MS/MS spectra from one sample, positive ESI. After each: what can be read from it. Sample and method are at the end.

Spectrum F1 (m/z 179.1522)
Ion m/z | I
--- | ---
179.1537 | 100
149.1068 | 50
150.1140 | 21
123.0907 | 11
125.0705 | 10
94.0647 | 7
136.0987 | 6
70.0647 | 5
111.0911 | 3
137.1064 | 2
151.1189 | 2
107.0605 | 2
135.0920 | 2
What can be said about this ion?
Ion C11H19N2+, likely [M+H]+ of C11H18N2; structure open. Retention 163 s.
Chance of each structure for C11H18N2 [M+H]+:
0.27 2-butan-2-yl-3,5,6-trimethylpyrazine, CCC(C)c1nc(C)c(C)nc1C
0.10 CCC(C)c1cnc(C(C)C)cn1
0.04 CCCc1nc(C)c(CC)nc1C (in silico)
0.59 not listed
Peak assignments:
m/z 70.0647 C4H8N+
m/z 94.0647 C6H8N+ (C5H11N lost)
m/z 107.0605 C6H7N2+ (C5H12 lost)
m/z 111.0911 C6H11N2+ (C5H8 lost)
m/z 123.0907 C7H11N2+ (C4H8 lost)
m/z 135.0920 C8H11N2+ (C3H8 lost)
m/z 136.0987 C8H12N2+•
m/z 137.1064 C8H13N2+ (C3H6 lost)
m/z 149.1068 C9H13N2+ (C2H6 lost)
m/z 150.1140 C9H14N2+•
m/z 179.1537 precursor

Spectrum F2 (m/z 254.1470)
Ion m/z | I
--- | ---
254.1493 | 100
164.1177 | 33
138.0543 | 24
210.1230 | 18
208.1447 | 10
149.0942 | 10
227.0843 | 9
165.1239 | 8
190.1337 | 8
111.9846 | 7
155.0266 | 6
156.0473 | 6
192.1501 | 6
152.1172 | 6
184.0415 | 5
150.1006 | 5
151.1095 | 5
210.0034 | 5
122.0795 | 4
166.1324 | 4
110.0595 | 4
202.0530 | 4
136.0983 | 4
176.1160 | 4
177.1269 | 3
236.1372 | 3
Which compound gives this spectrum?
Ion C12H20N3O3+, likely [M+H]+ of C12H19N3O3; structure open. Likely class: Carboxylic acids and derivatives. Retention 292 s.
Peak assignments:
m/z 110.0595 C6H8NO+
m/z 136.0983 C8H12N2+•
m/z 138.0543 C7H8NO2+
m/z 149.0942 C8H11N3+•
m/z 151.1095 C8H13N3+•
m/z 152.1172 C8H14N3+
m/z 164.1177 C9H14N3+ (C3H6O3 lost)
m/z 190.1337 C11H16N3+ (CH2O2 + H2O lost)
m/z 208.1447 C11H18N3O+ (CH2O2 lost)
m/z 210.1230 C10H16N3O2+ (C2H4O lost)
m/z 254.1493 precursor

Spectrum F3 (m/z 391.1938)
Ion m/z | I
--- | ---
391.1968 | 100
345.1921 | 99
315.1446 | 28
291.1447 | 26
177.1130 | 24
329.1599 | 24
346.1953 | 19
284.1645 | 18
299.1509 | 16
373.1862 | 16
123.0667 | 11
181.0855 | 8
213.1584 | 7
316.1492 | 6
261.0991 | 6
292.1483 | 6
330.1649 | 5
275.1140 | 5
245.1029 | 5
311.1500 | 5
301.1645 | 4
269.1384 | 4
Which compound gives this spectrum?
Ion C19H27N4O5+, likely [M+H]+ of C19H26N4O5; structure open. Likely class: Carboxylic acids and derivatives. Retention 293 s.
Chance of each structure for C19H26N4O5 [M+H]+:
0.20 COc1cc(Cc2cnc(NC(C(=O)O)C(C)C)nc2N)cc(OC)c1OC (in silico)
0.80 not listed
Peak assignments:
m/z 123.0667 C5H7N4+
m/z 181.0855 C10H13O3+
m/z 213.1584 C11H21N2O2+
m/z 245.1029 C12H13N4O2+
m/z 275.1140 C13H15N4O3+
m/z 284.1645 C18H22NO2+
m/z 291.1447 C14H19N4O3+
m/z 301.1645 C16H21N4O2+ (C3H6O3 lost)
m/z 311.1500 C17H19N4O2+ (C2H8O3 lost)
m/z 315.1446 C16H19N4O3+ (C3H8O2 lost)
m/z 329.1599 C17H21N4O3+ (C2H6O2 lost)
m/z 345.1921 C18H25N4O3+ (CH2O2 lost)
m/z 373.1862 C19H25N4O4+ (H2O lost)
m/z 391.1968 precursor

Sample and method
Organism: Burkholderia
Instrument: impact
Extract: ethyl acetate
Medium: LB
Strain: Burkholderia cenocepacia K56-2
Genotype: wild type
Time: 48 h
Project: Burkholderia trimethoprim LB
Repository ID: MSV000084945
